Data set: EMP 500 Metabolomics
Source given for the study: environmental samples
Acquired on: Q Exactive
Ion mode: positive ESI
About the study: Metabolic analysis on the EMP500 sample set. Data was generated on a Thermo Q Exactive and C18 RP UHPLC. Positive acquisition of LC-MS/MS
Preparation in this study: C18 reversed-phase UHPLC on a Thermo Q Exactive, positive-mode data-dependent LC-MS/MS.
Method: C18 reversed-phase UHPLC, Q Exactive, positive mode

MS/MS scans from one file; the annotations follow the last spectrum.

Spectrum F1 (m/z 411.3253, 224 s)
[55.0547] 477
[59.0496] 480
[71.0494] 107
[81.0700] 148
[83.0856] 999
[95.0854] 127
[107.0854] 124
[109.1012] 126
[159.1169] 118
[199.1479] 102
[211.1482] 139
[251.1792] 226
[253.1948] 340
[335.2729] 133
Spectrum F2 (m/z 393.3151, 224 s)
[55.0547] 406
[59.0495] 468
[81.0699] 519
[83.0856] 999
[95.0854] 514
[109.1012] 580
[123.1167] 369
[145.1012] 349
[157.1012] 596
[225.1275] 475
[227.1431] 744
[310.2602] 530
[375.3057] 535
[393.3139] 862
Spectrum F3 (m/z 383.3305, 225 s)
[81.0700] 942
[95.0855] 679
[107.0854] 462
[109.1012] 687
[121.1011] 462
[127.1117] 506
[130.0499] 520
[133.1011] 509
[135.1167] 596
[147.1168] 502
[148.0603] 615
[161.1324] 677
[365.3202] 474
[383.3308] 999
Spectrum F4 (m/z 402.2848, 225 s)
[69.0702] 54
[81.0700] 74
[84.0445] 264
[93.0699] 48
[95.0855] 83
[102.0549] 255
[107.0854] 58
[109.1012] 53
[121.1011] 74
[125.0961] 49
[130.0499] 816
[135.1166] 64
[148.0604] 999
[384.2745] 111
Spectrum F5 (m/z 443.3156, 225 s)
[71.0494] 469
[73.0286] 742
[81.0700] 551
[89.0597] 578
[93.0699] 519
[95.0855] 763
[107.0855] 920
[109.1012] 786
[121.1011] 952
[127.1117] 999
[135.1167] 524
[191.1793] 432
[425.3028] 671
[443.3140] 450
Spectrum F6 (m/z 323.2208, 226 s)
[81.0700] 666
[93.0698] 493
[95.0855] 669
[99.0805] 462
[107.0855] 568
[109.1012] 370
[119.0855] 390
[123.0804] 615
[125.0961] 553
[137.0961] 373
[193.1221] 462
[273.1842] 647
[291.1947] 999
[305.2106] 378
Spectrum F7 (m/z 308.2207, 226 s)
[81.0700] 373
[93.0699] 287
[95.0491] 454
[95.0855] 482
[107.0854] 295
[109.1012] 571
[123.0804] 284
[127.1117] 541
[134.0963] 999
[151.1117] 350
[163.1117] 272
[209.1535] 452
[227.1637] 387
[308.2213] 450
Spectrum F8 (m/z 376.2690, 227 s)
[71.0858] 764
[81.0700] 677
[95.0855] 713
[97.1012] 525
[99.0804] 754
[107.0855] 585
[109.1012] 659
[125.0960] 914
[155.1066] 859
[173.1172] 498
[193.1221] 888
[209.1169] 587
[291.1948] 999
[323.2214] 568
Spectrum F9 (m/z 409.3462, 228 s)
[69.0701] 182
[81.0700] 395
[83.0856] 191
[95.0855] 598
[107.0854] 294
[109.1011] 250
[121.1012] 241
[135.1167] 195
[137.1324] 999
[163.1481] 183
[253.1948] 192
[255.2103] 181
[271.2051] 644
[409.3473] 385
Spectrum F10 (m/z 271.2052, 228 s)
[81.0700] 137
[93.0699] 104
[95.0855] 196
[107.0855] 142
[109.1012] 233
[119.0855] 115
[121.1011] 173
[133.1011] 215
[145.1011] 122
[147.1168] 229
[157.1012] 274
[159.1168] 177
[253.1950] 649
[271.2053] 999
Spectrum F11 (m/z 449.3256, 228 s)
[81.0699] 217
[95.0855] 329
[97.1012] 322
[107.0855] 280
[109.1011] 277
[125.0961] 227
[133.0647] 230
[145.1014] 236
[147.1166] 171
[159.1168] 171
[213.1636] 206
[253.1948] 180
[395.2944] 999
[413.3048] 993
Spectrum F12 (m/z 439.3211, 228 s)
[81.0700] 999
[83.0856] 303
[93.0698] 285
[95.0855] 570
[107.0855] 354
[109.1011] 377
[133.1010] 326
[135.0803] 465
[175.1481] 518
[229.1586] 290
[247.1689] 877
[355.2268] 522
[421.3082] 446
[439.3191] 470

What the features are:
F1 (411.3253): Likely formula C28H42O2 ([M+H]+, ion C28H43O2+).
Annotated peaks: m/z 335.2729 C25H35+ (loss of C3H8O2) | m/z 253.1948 C19H25+ (loss of C9H18O2) | m/z 251.1792 C19H23+ (loss of C9H20O2) | m/z 211.1482 C16H19+ | m/z 199.1479 C15H19+ | m/z 159.1169 C12H15+ | m/z 109.1012 C8H13+ | m/z 107.0854 C8H11+ | m/z 95.0854 C7H11+ | m/z 83.0856 C6H11+ | m/z 81.0700 C6H9+ | m/z 71.0494 C4H7O+ | m/z 59.0496 C3H7O+ | m/z 55.0547 C4H7+
Candidates, with the chance of each: 0.13 CC(C=CC(C)C(C)(C)O)C1CCC2C3=CC=C4CC(O)CCC4(C)C3=CCC21C as [M+H]+ (in silico) | 0.04 1,25-Dihydroxylumisterol(3), CC(C=CC(C)C(C)(C)O)C1CCC2C3=CC=C4CC(O)CC(O)C4(C)C3CCC21C as [M+H-H2O]+ | 0.83 none of these
F2 (393.3151): Best ion formula, uncertain: C28H41O+.
Annotated peaks: m/z 393.3139 C28H41O+ precursor | m/z 375.3057 C28H39+ (loss of H2O) | m/z 227.1431 C16H19O+ (loss of C12H22) | m/z 225.1275 C16H17O+ (loss of C12H24) | m/z 157.1012 C12H13+ | m/z 145.1012 C11H13+ | m/z 123.1167 C9H15+ | m/z 109.1012 C8H13+ | m/z 95.0854 C7H11+ | m/z 83.0856 C6H11+ | m/z 81.0699 C6H9+ | m/z 59.0495 C3H7O+ | m/z 55.0547 C4H7+
F3 (383.3305): Ion formula C27H43O+; adduct and structure open.
Annotated peaks: m/z 383.3308 C27H43O+ precursor | m/z 365.3202 C27H41+ (loss of H2O) | m/z 161.1324 C12H17+ | m/z 147.1168 C11H15+ | m/z 135.1167 C10H15+ | m/z 133.1011 C10H13+ | m/z 127.1117 C8H15O+ | m/z 121.1011 C9H13+ | m/z 109.1012 C8H13+ | m/z 107.0854 C8H11+ | m/z 95.0855 C7H11+ | m/z 81.0700 C6H9+
F4 (402.2848): Likely formula C21H39NO6 ([M+H]+, ion C21H40NO6+).
Annotated peaks: m/z 384.2745 C21H38NO5+ (loss of H2O) | m/z 148.0604 C5H10NO4+ | m/z 135.1166 C10H15+ | m/z 130.0499 C5H8NO3+ | m/z 125.0961 C8H13O+ | m/z 121.1011 C9H13+ | m/z 109.1012 C8H13+ | m/z 107.0854 C8H11+ | m/z 102.0549 C4H8NO2+ | m/z 95.0855 C7H11+ | m/z 93.0699 C7H9+ | m/z 84.0445 C4H6NO+ | m/z 81.0700 C6H9+ | m/z 69.0702 C5H9+
Candidates for C21H39NO6 [M+H]+, with the chance of each: 0.11 3-hydroxyhexadecanoyl glutamic acid, CCCCCCCCCCCCCC(O)CC(=O)NC(CCC(=O)O)C(=O)O (in silico) | 0.09 2-(16-hydroxyhexadecanoylamino)pentanedioic acid, O=C(O)CCC(NC(=O)CCCCCCCCCCCCCCCO)C(=O)O | 0.80 none of these
F5 (443.3156): Ion formula C28H43O4+; adduct and structure open.
Annotated peaks: m/z 443.3140 C28H43O4+ precursor | m/z 191.1793 C14H23+ | m/z 135.1167 C10H15+ | m/z 127.1117 C8H15O+ | m/z 121.1011 C9H13+ | m/z 109.1012 C8H13+ | m/z 107.0855 C8H11+ | m/z 95.0855 C7H11+ | m/z 93.0699 C7H9+ | m/z 81.0700 C6H9+ | m/z 73.0286 C3H5O2+ | m/z 71.0494 C4H7O+
F6 (323.2208): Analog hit: FA 18:3;O2 | [M+H-H2O]+ | delta +30.0106 | +CH2O. Ion formula C19H31O4+. The formula is firmer than the structure. Possibly an in-source product of F8.
Annotated peaks: m/z 305.2106 C19H29O3+ (loss of H2O) | m/z 193.1221 C12H17O2+ (loss of C7H14O2) | m/z 137.0961 C9H13O+ (loss of C10H18O3) | m/z 125.0961 C8H13O+ (loss of C11H18O3) | m/z 123.0804 C8H11O+ | m/z 119.0855 C9H11+ | m/z 109.1012 C8H13+ | m/z 107.0855 C8H11+ | m/z 99.0805 C6H11O+ | m/z 95.0855 C7H11+ | m/z 93.0698 C7H9+ | m/z 81.0700 C6H9+
F7 (308.2207): Best ion formula, uncertain: C18H30NO3+.
Annotated peaks: m/z 308.2213 C18H30NO3+ precursor | m/z 227.1637 C13H23O3+ (loss of C5H7N) | m/z 209.1535 C13H21O2+ (loss of C5H9NO) | m/z 163.1117 C11H15O+ (loss of C7H15NO2) | m/z 151.1117 C10H15O+ (loss of C8H15NO2) | m/z 134.0963 C9H12N+ (loss of C9H18O3) | m/z 127.1117 C8H15O+ (loss of C10H15NO2) | m/z 123.0804 C8H11O+ (loss of C10H19NO2) | m/z 109.1012 C8H13+ (loss of C10H17NO3) | m/z 107.0854 C8H11+ | m/z 95.0855 C7H11+ | m/z 95.0491 C6H7O+ | m/z 93.0699 C7H9+ | m/z 81.0700 C6H9+
F8 (376.2690): Likely formula C19H34O6 ([M+NH4]+, ion C19H38NO6+).
Annotated peaks: m/z 323.2214 C19H31O4+ (loss of 2 H2O + NH3) | m/z 291.1948 C18H27O3+ (loss of CH11NO3) | m/z 193.1221 C12H17O2+ (loss of C7H21NO4) | m/z 173.1172 C9H17O3+ | m/z 155.1066 C9H15O2+ | m/z 125.0960 C8H13O+ | m/z 109.1012 C8H13+ | m/z 107.0855 C8H11+ | m/z 99.0804 C6H11O+ | m/z 97.1012 C7H13+ | m/z 95.0855 C7H11+ | m/z 81.0700 C6H9+ | m/z 71.0858 C5H11+
F9 (409.3462): Ion formula C29H45O+; adduct and structure open.
Annotated peaks: m/z 409.3473 C29H45O+ precursor | m/z 271.2051 C19H27O+ (loss of C10H18) | m/z 255.2103 C19H27+ (loss of C10H18O) | m/z 253.1948 C19H25+ (loss of C10H20O) | m/z 163.1481 C12H19+ | m/z 137.1324 C10H17+ | m/z 135.1167 C10H15+ | m/z 121.1012 C9H13+ | m/z 109.1011 C8H13+ | m/z 107.0854 C8H11+ | m/z 95.0855 C7H11+ | m/z 83.0856 C6H11+ | m/z 81.0700 C6H9+ | m/z 69.0701 C5H9+
F10 (271.2052): Ion formula C19H27O+; adduct and structure open. May be an in-source fragment of F9.
Annotated peaks: m/z 271.2053 C19H27O+ precursor | m/z 253.1950 C19H25+ (loss of H2O) | m/z 159.1168 C12H15+ (loss of C7H12O) | m/z 157.1012 C12H13+ (loss of C7H14O) | m/z 147.1168 C11H15+ (loss of C8H12O) | m/z 145.1011 C11H13+ (loss of C8H14O) | m/z 133.1011 C10H13+ (loss of C9H14O) | m/z 121.1011 C9H13+ (loss of C10H14O) | m/z 119.0855 C9H11+ (loss of C10H16O) | m/z 109.1012 C8H13+ (loss of C11H14O) | m/z 107.0855 C8H11+ (loss of C11H16O) | m/z 95.0855 C7H11+ (loss of C12H16O) | m/z 93.0699 C7H9+ (loss of C12H18O) | m/z 81.0700 C6H9+ (loss of C13H18O)
F11 (449.3256): Ion formula C27H45O5+; adduct and structure open.
Annotated peaks: m/z 413.3048 C27H41O3+ (loss of 2 H2O) | m/z 395.2944 C27H39O2+ (loss of 3 H2O) | m/z 213.1636 C16H21+ | m/z 159.1168 C12H15+ | m/z 147.1166 C11H15+ | m/z 145.1014 C11H13+ | m/z 133.0647 C9H9O+ | m/z 125.0961 C8H13O+ | m/z 109.1011 C8H13+ | m/z 107.0855 C8H11+ | m/z 97.1012 C7H13+ | m/z 95.0855 C7H11+ | m/z 81.0699 C6H9+
F12 (439.3211): Best ion formula, uncertain: C29H43O3+.
Annotated peaks: m/z 439.3191 C29H43O3+ precursor | m/z 421.3082 C29H41O2+ (loss of H2O) | m/z 355.2268 C23H31O3+ (loss of C6H12) | m/z 247.1689 C16H23O2+ (loss of C13H20O) | m/z 229.1586 C16H21O+ | m/z 175.1481 C13H19+ | m/z 135.0803 C9H11O+ | m/z 133.1010 C10H13+ | m/z 109.1011 C8H13+ | m/z 107.0855 C8H11+ | m/z 95.0855 C7H11+ | m/z 93.0698 C7H9+ | m/z 83.0856 C6H11+ | m/z 81.0700 C6H9+
